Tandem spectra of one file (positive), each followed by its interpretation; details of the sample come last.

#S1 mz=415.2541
133.0857 100 C6H13O3+ (piece *CCOCCOCCO)
415.2544 89 C18H39O10+ precursor
89.0595 84 C4H9O2+ (piece *CCOCCO)
177.1124 49 C8H17O4+ (piece *CCOCCOCCOCCO)
221.1386 16 C10H21O5+ (piece *CCOCCOCCOCCOCCO)
371.2287 8 C16H35O9+ (C2H4O lost)
327.2025 6
134.0894 6
265.1656 5
178.1162 4
87.0439 4 C4H7O2+
90.0627 3
131.0700 3 C6H11O3+
283.1752 3 C12H27O7+ (piece *OCCOCCOCCOCCOCCOCCO)
Assignment: [M+H]+ of Nonaethylene glycol (C18H38O10); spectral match. OCCOCCOCCOCCOCCOCCOCCOCCOCCO. Compound class: Organooxygen compounds. It comes off at 2.6 min.

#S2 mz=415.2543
415.2539 100 C18H39O10+ precursor
133.0859 99 C6H13O3+ (piece *CCOCCOCCO)
89.0593 83 C4H9O2+ (piece *CCOCCO)
177.1122 56 C8H17O4+ (piece *CCOCCOCCOCCO)
221.1384 16 C10H21O5+ (piece *CCOCCOCCOCCOCCO)
371.2276 9 C16H35O9+ (C2H4O lost)
327.2011 8 C14H31O8+ (piece *OCCOCCOCCOCCOCCOCCOCCO)
134.0894 6
265.1649 6 C12H25O6+ (piece *CCOCCOCCOCCOCCOCCO)
178.1154 4
283.1750 4 C12H27O7+ (piece *OCCOCCOCCOCCOCCOCCO)
87.0438 4 C4H7O2+
309.1909 3 C14H29O7+ (piece *CCOCCOCCOCCOCCOCCOCCO)
90.0628 3
Assignment: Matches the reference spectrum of Nonaethylene glycol. Formula C18H38O10, ion [M+H]+, structure OCCOCCOCCOCCOCCOCCOCCOCCOCCO. Class: Organooxygen compounds. It comes off at 2.6 min.

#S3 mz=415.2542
133.0858 100 C6H13O3+ (piece *CCOCCOCCO)
415.2541 98 C18H39O10+ precursor
89.0594 80 C4H9O2+ (piece *CCOCCO)
177.1125 57 C8H17O4+ (piece *CCOCCOCCOCCO)
221.1384 16 C10H21O5+ (piece *CCOCCOCCOCCOCCO)
371.2276 9 C16H35O9+ (C2H4O lost)
327.2013 8 C14H31O8+ (piece *OCCOCCOCCOCCOCCOCCOCCO)
134.0894 7
265.1647 6 C12H25O6+ (piece *CCOCCOCCOCCOCCOCCO)
283.1754 5 C12H27O7+ (piece *OCCOCCOCCOCCOCCOCCO)
178.1156 4
87.0439 4 C4H7O2+
309.1908 3 C14H29O7+ (piece *CCOCCOCCOCCOCCOCCOCCO)
90.0632 3
Assignment: Nonaethylene glycol, C18H38O10, [M+H]+, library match (level 2). SMILES OCCOCCOCCOCCOCCOCCOCCOCCOCCO. Belongs to Organic oxygen compounds > Organooxygen compounds. It comes off at 2.6 min.

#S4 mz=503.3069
133.0859 100 C6H13O3+ (piece *CCOCCOCCO)
503.3066 96 C22H47O12+ precursor
89.0594 72 C4H9O2+ (piece *CCOCCO)
177.1122 60 C8H17O4+ (piece *CCOCCOCCOCCO)
221.1386 18 C10H21O5+ (piece *CCOCCOCCOCCOCCO)
265.1650 9 C12H25O6+ (piece *CCOCCOCCOCCOCCOCCO)
459.2807 7 C20H43O11+ (C2H4O lost)
134.0895 7
87.0436 6 C4H7O2+
309.1909 6
131.0702 5 C6H11O3+
178.1154 5
415.2548 5
283.1745 5 C12H27O7+ (piece *OCCOCCOCCOCCOCCOCCO)
Assignment: [M+H]+, C22H46O12, OCCOCCOCCOCCOCCOCCOCCOCCOCCOCCOCCO, undecaethylene glycol [level 2]. Compound class: Organic oxygen compounds > Organooxygen compounds. It comes off at 2.8 min.

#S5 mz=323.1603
182.0814 100 C9H12NO3+
164.0706 93 C9H10NO2+
124.0756 37 C7H10NO+
136.0765 34 C8H10NO+
183.0850 12
165.0753 8
323.1631 3 C16H23N2O5+ precursor
138.0907 2
Assignment: Best ion formula, uncertain: C16H23N2O5+. Estimated probability 0.51. It comes off at 2.8 min.

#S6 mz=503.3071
133.0859 100 C6H13O3+ (piece *CCOCCOCCO)
503.3067 97 C22H47O12+ precursor
89.0593 85 C4H9O2+ (piece *CCOCCO)
177.1122 64 C8H17O4+ (piece *CCOCCOCCOCCO)
221.1385 21 C10H21O5+ (piece *CCOCCOCCOCCOCCO)
265.1643 11 C12H25O6+ (piece *CCOCCOCCOCCOCCOCCO)
309.1909 8
459.2798 8
134.0894 7
87.0437 7 C4H7O2+
178.1157 6
131.0702 5 C6H11O3+
415.2532 5
175.0962 5 C8H15O4+
Assignment: [M+H]+ of undecaethylene glycol (C22H46O12); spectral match. OCCOCCOCCOCCOCCOCCOCCOCCOCCOCCOCCO. (Organic oxygen compounds > Organooxygen compounds). It comes off at 2.8 min.

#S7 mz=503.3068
133.0858 100 C6H13O3+ (piece *CCOCCOCCO)
503.3063 99 C22H47O12+ precursor
89.0593 78 C4H9O2+ (piece *CCOCCO)
177.1122 64 C8H17O4+ (piece *CCOCCOCCOCCO)
221.1386 22 C10H21O5+ (piece *CCOCCOCCOCCOCCO)
265.1643 11 C12H25O6+ (piece *CCOCCOCCOCCOCCOCCO)
459.2793 8
309.1909 7
134.0892 7
87.0436 6 C4H7O2+
178.1157 6
415.2534 5
175.0965 5 C8H15O4+
131.0701 5 C6H11O3+
Assignment: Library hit: undecaethylene glycol; C22H46O12; [M+H]+; OCCOCCOCCOCCOCCOCCOCCOCCOCCOCCOCCO. Belongs to Organooxygen compounds. It comes off at 2.8 min.

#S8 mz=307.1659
164.0704 100 C9H10NO2+
138.0913 52 C8H12NO+
136.0749 30 C8H10NO+
182.0816 29 C9H12NO3+
307.1657 20 C16H23N2O4+ precursor
261.1019 20
152.0693 14
289.1530 12
170.0804 12 C8H12NO3+
165.0768 8
133.0861 7
166.0909 7
183.0874 5
124.0760 5 C7H10NO+
Assignment: Ion formula C16H23N2O4+; adduct and structure open. Estimated probability 0.99. It comes off at 3.0 min.

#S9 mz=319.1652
148.0758 100 C9H10NO+
166.0867 98 C9H12NO2+
194.0815 96 C10H12NO3+
301.1538 41 C17H21N2O3+ (H2O lost)
319.1667 28 C17H23N2O4+ precursor
134.0595 24 C8H8NO+
273.1583 19
176.0719 15
149.0792 15
291.1703 12 C16H23N2O3+ (CO lost)
167.0895 12
302.1579 12
195.0839 10
124.0762 7 C7H10NO+
Assignment: C17H23N2O4+; most likely C17H22N2O4 as [M+H]+. No structure assigned. Estimated probability 0.96. It comes off at 3.4 min.

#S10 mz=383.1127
383.1115 100 C21H19O7+ precursor
355.1169 55 C20H19O6+ (CO lost)
245.0436 18 C13H9O5+
167.0333 17 C8H7O4+
244.0726 11 C14H12O4+•
187.0721 11
175.0771 10
139.0389 10 C7H7O3+
365.1038 9
243.0688 8
215.0685 8
356.1226 8
89.0575 7
339.0865 7 C19H15O6+ (C2H4O lost)
Assignment: Ion formula C21H19O7+; adduct and structure open. Estimated probability 0.92. It comes off at 3.6 min.

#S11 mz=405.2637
387.2528 100 C24H35O4+ (H2O lost)
369.2422 43 C24H33O3+ (2 H2O lost)
351.2312 30 C24H31O2+ (3 H2O lost)
388.2567 27
341.2476 27 C23H33O2+ (CH2O2 + H2O lost)
323.2378 21 C23H31O+ (CH6O4 lost)
229.1596 13
405.2636 11 C24H37O5+ precursor
333.2214 10 C24H29O+ (H8O4 lost)
370.2452 10
159.1158 8
342.2497 7
145.1013 7
352.2366 6
Assignment: Level 3: C24H36O5 | [M+H]+ | 3a-7,12-diketo-cholanic-acid or isomer | CC(CCC(=O)O)C1CCC2C3C(=O)CC4CC(O)CCC4(C)C3CC(=O)C12C Ambiguous: CC(CCC(=O)O)C1CCC2C3C(=O)C(=O)C4CC(O)CCC4(C)C3CCC12C fits too. Class: Steroids and steroid derivatives. It comes off at 3.9 min.

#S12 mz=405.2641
387.2528 100 C24H35O4+ (H2O lost)
369.2426 69 C24H33O3+ (2 H2O lost)
341.2474 21 C23H33O2+ (CH2O2 + H2O lost)
388.2579 21
351.2320 20 C24H31O2+ (3 H2O lost)
323.2369 18 C23H31O+ (CH6O4 lost)
370.2466 18
405.2651 12 C24H37O5+ precursor
342.2511 6
197.1321 5 C15H17+
352.2354 5
211.1490 5 C16H19+
333.2214 5 C24H29O+ (H8O4 lost)
225.1262 4
Assignment: C24H36O5, [M+H]+: 3a-7,12-diketo-cholanic-acid or an isomer (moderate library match). CC(CCC(=O)O)C1CCC2C3C(=O)CC4CC(O)CCC4(C)C3CC(=O)C12C Could also be CC(CCC(=O)O)C1CCC2C3C(=O)C(=O)C4CC(O)CCC4(C)C3CCC12C. Compound class: Lipids and lipid-like molecules > Steroids and steroid derivatives. It comes off at 4.0 min.

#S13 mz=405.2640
387.2531 100 C24H35O4+ (H2O lost)
369.2424 61 C24H33O3+ (2 H2O lost)
388.2559 22
341.2469 22 C23H33O2+ (CH2O2 + H2O lost)
351.2328 19 C24H31O2+ (3 H2O lost)
323.2379 15 C23H31O+ (CH6O4 lost)
370.2454 14
405.2620 11 C24H37O5+ precursor
342.2525 4
305.2270 4 C23H29+
389.2586 4
333.2220 3 C24H29O+ (H8O4 lost)
324.2383 3
211.1493 3
Assignment: Tentative: 3a-7,12-diketo-cholanic-acid (C24H36O5, [M+H]+), CC(CCC(=O)O)C1CCC2C3C(=O)CC4CC(O)CCC4(C)C3CC(=O)C12C, or a close isomer. The isomer CC(CCC(=O)O)C1CCC2C3C(=O)C(=O)C4CC(O)CCC4(C)C3CCC12C fits about as well. Compound class: Lipids and lipid-like molecules > Steroids and steroid derivatives. It comes off at 4.0 min.

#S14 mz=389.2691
353.2480 100 C24H33O2+ (2 H2O lost)
371.2583 79 C24H35O3+ (H2O lost)
335.2372 31 C24H31O+ (3 H2O lost)
354.2505 20
372.2620 20
159.1163 12 C12H15+
211.1493 10
355.2648 10
336.2441 9
227.1435 9 C16H19O+
369.2422 9
271.1736 8
197.1298 8
317.2256 7 C24H29+ (H8O4 lost)
Assignment: Ion formula C24H37O4+; adduct and structure open. Likely class: Steroids and steroid derivatives. Possibly formed in the source. Estimated probability 1.00. It comes off at 4.0 min.

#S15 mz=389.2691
389.2687 100 C24H37O4+ precursor
371.2586 68 C24H35O3+ (H2O lost)
353.2484 54 C24H33O2+ (2 H2O lost)
372.2632 16
335.2377 15 C24H31O+ (3 H2O lost)
354.2524 13
227.1447 7
229.1590 6 C16H21O+
259.1686 5 C17H23O2+
199.1483 4 C15H19+
157.1012 4 C12H13+
211.1486 4 C16H19+
197.1342 4
336.2399 4
Assignment: Ion formula C24H37O4+; adduct and structure open. Likely class: Steroids and steroid derivatives. Possibly formed in the source. Estimated probability 1.00. It comes off at 4.1 min.

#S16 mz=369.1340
177.0547 100 C10H9O3+
145.0285 31 C9H5O2+
369.1328 18 C21H21O6+ precursor
285.1123 12 C17H17O4+ (C4H4O2 lost)
178.0575 9
117.0328 6 C8H5O+
245.0828 5
149.0581 5
161.0605 4 C10H9O2+
137.0596 4 C8H9O2+
253.0869 4
175.0755 3 C11H11O2+
219.0649 3 C12H11O4+
146.0343 3
Assignment: curcumin, C21H20O6, [M+H]+, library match (level 2). SMILES COc1cc(C=CC(=O)CC(=O)C=Cc2ccc(O)c(OC)c2)ccc1O The spectrum does not separate it from COc1cc(C=CC(=O)C=C(O)C=Cc2ccc(O)c(OC)c2)ccc1O. Belongs to Phenylpropanoids and polyketides > Diarylheptanoids. It comes off at 4.1 min.

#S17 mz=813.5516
407.2785 100 C24H39O5+
389.2694 93 C24H37O4+
371.2596 63
405.2645 54 C24H37O5+
353.2490 51
387.2518 28 C24H35O4+
351.2332 24
408.2827 22
335.2371 16 C24H31O+
372.2638 15
390.2753 14
813.5443 12 C48H77O10+ precursor
369.2436 12 C24H33O3+
354.2513 11
Assignment: Ion formula C48H77O10+; adduct and structure open. Likely class: Steroids and steroid derivatives. Estimated probability 1.00. It comes off at 4.1 min.

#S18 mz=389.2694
389.2686 100 C24H37O4+ precursor
371.2584 68 C24H35O3+ (H2O lost)
353.2481 52 C24H33O2+ (2 H2O lost)
335.2378 16 C24H31O+ (3 H2O lost)
372.2633 13
354.2512 10
336.2413 7
229.1579 6 C16H21O+
227.1422 6 C16H19O+
159.1179 5
261.1845 5 C17H25O2+
211.1497 5
199.1497 5
373.2704 4
Assignment: Ion formula C24H37O4+; adduct and structure open. Likely class: Steroids and steroid derivatives. Possibly formed in the source. Estimated probability 1.00. It comes off at 4.1 min.

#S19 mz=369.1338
177.0546 100 C10H9O3+
145.0287 28 C9H5O2+
369.1345 27 C21H21O6+ precursor
285.1115 25 C17H17O4+ (C4H4O2 lost)
161.0610 9
245.0827 9
178.0581 8
253.0870 6
149.0606 6 C9H9O2+
286.1170 6
175.0748 6 C11H11O2+
151.0772 5
117.0327 5 C8H5O+
219.0662 4
Assignment: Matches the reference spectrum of curcumin. Formula C21H20O6, ion [M+H]+, structure COc1cc(C=CC(=O)CC(=O)C=Cc2ccc(O)c(OC)c2)ccc1O. Could also be COc1cc(C=CC(=O)C=C(O)C=Cc2ccc(O)c(OC)c2)ccc1O. (Diarylheptanoids). It comes off at 4.1 min.

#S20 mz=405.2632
387.2534 100 C24H35O4+ (H2O lost)
351.2329 94 C24H31O2+ (3 H2O lost)
369.2421 82 C24H33O3+ (2 H2O lost)
323.2369 39 C23H31O+ (CH6O4 lost)
305.2298 22
388.2584 19
370.2480 19
352.2344 19
197.1328 17 C15H17+
353.2441 17
333.2211 14 C24H29O+ (H8O4 lost)
405.2678 14 C24H37O5+ precursor
324.2369 10
199.1484 10 C15H19+
Assignment: Formula C24H36O5, ion [M+H]+. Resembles 3a-7,12-diketo-cholanic-acid (CC(CCC(=O)O)C1CCC2C3C(=O)CC4CC(O)CCC4(C)C3CC(=O)C12C) but not peak for peak; possibly an isomer. Belongs to Lipids and lipid-like molecules > Steroids and steroid derivatives. Possibly an in-source product of S17. It comes off at 4.1 min.

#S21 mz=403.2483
385.2381 100 C24H33O4+ (H2O lost)
367.2267 73 C24H31O3+ (2 H2O lost)
339.2327 38 C23H31O2+ (CH2O2 + H2O lost)
349.2152 26 C24H29O2+ (3 H2O lost)
386.2417 25
321.2213 22 C23H29O+ (CH6O4 lost)
368.2310 18
403.2479 12 C24H35O5+ precursor
197.1335 10
340.2361 8
350.2200 6
211.1496 5
303.2091 5
195.1169 5 C15H15+
Assignment: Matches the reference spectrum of Dehydrocholic acid. Formula C24H34O5, ion [M+H]+, structure C1(C(C)CCC(=O)O)CCC2C3C(=O)CC4CC(=O)CCC4(C)C3CC(=O)C12C. Belongs to Lipids and lipid-like molecules / Steroids and steroid derivatives. It comes off at 4.2 min.

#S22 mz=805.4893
385.2382 100 C24H33O4+
403.2486 94 C24H35O5+
367.2269 57 C24H31O3+
339.2315 30 C23H31O2+
386.2431 25
349.2152 24 C24H29O2+
404.2509 22
321.2213 19 C23H29O+
368.2303 10
405.2589 9 C31H33+
350.2189 7
211.1472 6 C16H19+
213.1267 4
241.1236 4
Assignment: Ion formula C48H69O10+; adduct and structure open. Estimated probability 0.90. It comes off at 4.2 min.

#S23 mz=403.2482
385.2368 100 C24H33O4+ (H2O lost)
367.2276 76 C24H31O3+ (2 H2O lost)
339.2318 43 C23H31O2+ (CH2O2 + H2O lost)
386.2410 28
349.2159 27 C24H29O2+ (3 H2O lost)
321.2214 20 C23H29O+ (CH6O4 lost)
368.2289 18
403.2475 12 C24H35O5+ precursor
197.1332 10 C15H17+
340.2354 8
257.1543 6 C17H21O2+
350.2218 6
241.1231 6 C16H17O2+
322.2260 6
Assignment: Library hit: Dehydrocholic acid; C24H34O5; [M+H]+; CC(CCC(=O)O)C1CCC2C3C(=O)CC4CC(=O)CCC4(C)C3CC(=O)C12C. (Steroids and steroid derivatives). It comes off at 4.2 min.

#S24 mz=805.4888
403.2482 100 C24H35O5+
385.2383 86 C24H33O4+
367.2273 55 C24H31O3+
404.2506 28
339.2321 27 C23H31O2+
349.2165 20 C24H29O2+
386.2421 20
368.2303 15
321.2212 13 C23H29O+
340.2374 9
405.2553 6
322.2256 5
350.2203 4
195.1169 4
Assignment: Ion formula C48H69O10+; adduct and structure open. Estimated probability 0.90. It comes off at 4.2 min.

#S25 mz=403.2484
385.2378 100 C24H33O4+ (H2O lost)
367.2280 77
339.2324 41 C23H31O2+ (CH2O2 + H2O lost)
349.2167 30 C24H29O2+ (3 H2O lost)
321.2212 22 C23H29O+ (CH6O4 lost)
386.2417 20
368.2309 16
403.2495 11 C24H35O5+ precursor
340.2356 9
197.1323 9 C15H17+
303.2100 8 C23H27+
257.1541 7 C17H21O2+
350.2186 6
322.2260 6
Assignment: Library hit: Dehydrocholic acid; C24H34O5; [M+H]+; CC(CCC(=O)O)C1CCC2C3C(=O)CC4CC(=O)CCC4(C)C3CC(=O)C12C. Belongs to Steroids and steroid derivatives. It comes off at 4.2 min.

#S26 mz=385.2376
367.2261 100 C24H31O3+ (H2O lost)
385.2369 76 C24H33O4+ precursor
349.2161 52 C24H29O2+ (2 H2O lost)
339.2313 49 C23H31O2+ (CH2O2 lost)
321.2224 38
368.2283 20
197.1325 16 C15H17+
209.1318 14 C16H17+
159.1156 13
195.1179 13
303.2103 12 C23H27+ (CH6O4 lost)
257.1549 12
291.1750 10 C21H23O+ (C3H10O3 lost)
331.2008 10
Assignment: Ion formula C24H33O4+; adduct and structure open. Likely class: Steroids and steroid derivatives. Estimated probability 1.00. It comes off at 4.2 min.
Possible structures for C24H34O5 [M+H-H2O]+ (probability): Dehydrocholic acid, CC(CCC(=O)O)C1CCC2C3C(=O)CC4CC(=O)CCC4(C)C3CC(=O)C12C 0.20 | 3,12,15-Trioxo-5beta-cholan-24-oic Acid, CC(CCC(=O)O)C1CC(=O)C2C3CCC4CC(=O)CCC4(C)C3CC(=O)C12C 0.07 | none of these 0.73

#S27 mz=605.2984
480.2132 100 C26H30N3O6+
587.2863 65 C33H39N4O6+ (H2O lost)
299.1385 57 C17H19N2O3+
481.2191 38
301.1531 37
452.2189 37 C25H30N3O5+
166.0874 27
462.2026 22 C26H28N3O5+
588.2881 20
180.1013 18 C10H14NO2+
148.0777 13
482.2299 13
291.1698 13 C16H23N2O3+
300.1396 12
Assignment: C33H41N4O7+; most likely C33H40N4O7 as [M+H]+. No structure assigned. Likely class: Tetrapyrroles and derivatives. Estimated probability 0.97. It comes off at 4.2 min.

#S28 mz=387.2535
369.2427 100 C24H33O3+ (H2O lost)
387.2529 46 C24H35O4+ precursor
351.2322 44 C24H31O2+ (2 H2O lost)
370.2461 22
352.2362 10
333.2210 10 C24H29O+ (3 H2O lost)
353.2455 9
227.1440 8
371.2549 7
293.1885 5
209.1322 4 C16H17+
341.2491 4
157.1022 4
275.1801 4
Assignment: Ion formula C24H35O4+; adduct and structure open. Likely class: Steroids and steroid derivatives. Possibly formed in the source. Estimated probability 0.99. It comes off at 4.3 min.

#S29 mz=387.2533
369.2423 100 C24H33O3+ (H2O lost)
387.2534 47 C24H35O4+ precursor
351.2319 43 C24H31O2+ (2 H2O lost)
370.2461 24
353.2463 17
333.2228 12
352.2359 11
371.2559 10
227.1437 7 C16H19O+
335.2367 6
209.1329 5 C16H17+
341.2467 5 C23H33O2+ (CH2O2 lost)
293.1904 5 C21H25O+ (C3H10O3 lost)
157.1004 5 C12H13+
Assignment: Ion formula C24H35O4+; adduct and structure open. Likely class: Steroids and steroid derivatives. Possibly formed in the source. Estimated probability 0.99. It comes off at 4.3 min.

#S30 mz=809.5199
369.2425 100 C24H33O3+
387.2534 59 C24H35O4+
353.2472 52 C24H33O2+
351.2321 38 C24H31O2+
389.2693 30 C24H37O4+
371.2572 29 C24H35O3+
370.2456 22
809.5207 18 C48H73O10+ precursor
335.2372 18 C24H31O+
388.2561 18
354.2511 15
352.2362 9
333.2219 9 C24H29O+
245.1541 7 C16H21O2+
Assignment: Ion formula C48H73O10+; adduct and structure open. Likely class: Steroids and steroid derivatives. Estimated probability 0.96. It comes off at 4.3 min.

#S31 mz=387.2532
369.2426 100 C24H33O3+ (H2O lost)
387.2538 46 C24H35O4+ precursor
351.2325 41 C24H31O2+ (2 H2O lost)
370.2458 26
353.2470 16
333.2217 11 C24H29O+ (3 H2O lost)
371.2545 11
352.2346 10
227.1440 7
335.2388 6
245.1526 5 C16H21O2+
209.1330 5 C16H17+
243.1372 5 C16H19O2+
293.1897 5 C21H25O+ (C3H10O3 lost)
Assignment: Ion formula C24H35O4+; adduct and structure open. Likely class: Steroids and steroid derivatives. Possibly formed in the source. Estimated probability 0.99. It comes off at 4.3 min.

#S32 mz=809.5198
369.2418 100 C24H33O3+
387.2529 69 C24H35O4+
353.2462 60 C24H33O2+
389.2679 38 C24H37O4+
351.2333 32
371.2576 30 C24H35O3+
405.2645 26 C24H37O5+
388.2577 22
809.5200 21 C48H73O10+ precursor
335.2377 21 C24H31O+
354.2499 19
407.2782 18 C24H39O5+
370.2478 17
271.1711 9
Assignment: Ion formula C48H73O10+; adduct and structure open. Likely class: Steroids and steroid derivatives. Estimated probability 0.96. It comes off at 4.4 min.

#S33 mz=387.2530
369.2433 100 C24H33O3+ (H2O lost)
351.2307 54 C24H31O2+ (2 H2O lost)
387.2541 39 C24H35O4+ precursor
353.2468 20
370.2468 18
333.2211 15 C24H29O+ (3 H2O lost)
352.2328 12
335.2376 10
227.1426 8 C16H19O+
371.2537 8
241.1593 7 C17H21O+
223.1483 7 C17H19+
157.1014 7 C12H13+
197.1320 7 C15H17+
Assignment: Ion formula C24H35O4+; adduct and structure open. Likely class: Steroids and steroid derivatives. Possibly formed in the source. Estimated probability 0.99. It comes off at 4.4 min.

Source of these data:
Organism or sample type: Homo sapiens
Instrument: maXis
Study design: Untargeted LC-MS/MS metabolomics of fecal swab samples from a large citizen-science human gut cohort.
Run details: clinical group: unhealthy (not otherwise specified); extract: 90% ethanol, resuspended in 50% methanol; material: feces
Project: AmericanGut3K dataset
Tags: Fecal
